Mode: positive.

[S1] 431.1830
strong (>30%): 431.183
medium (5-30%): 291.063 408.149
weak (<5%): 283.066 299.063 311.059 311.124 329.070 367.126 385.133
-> No confident match or formula. CE 27.5.

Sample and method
Organism listed for the study: Rhynchosia volubilis
MS platform: Q Exactive
Study: Reference metabolome of Rhynchosia volubilis, several tissues, redundant spectra removed
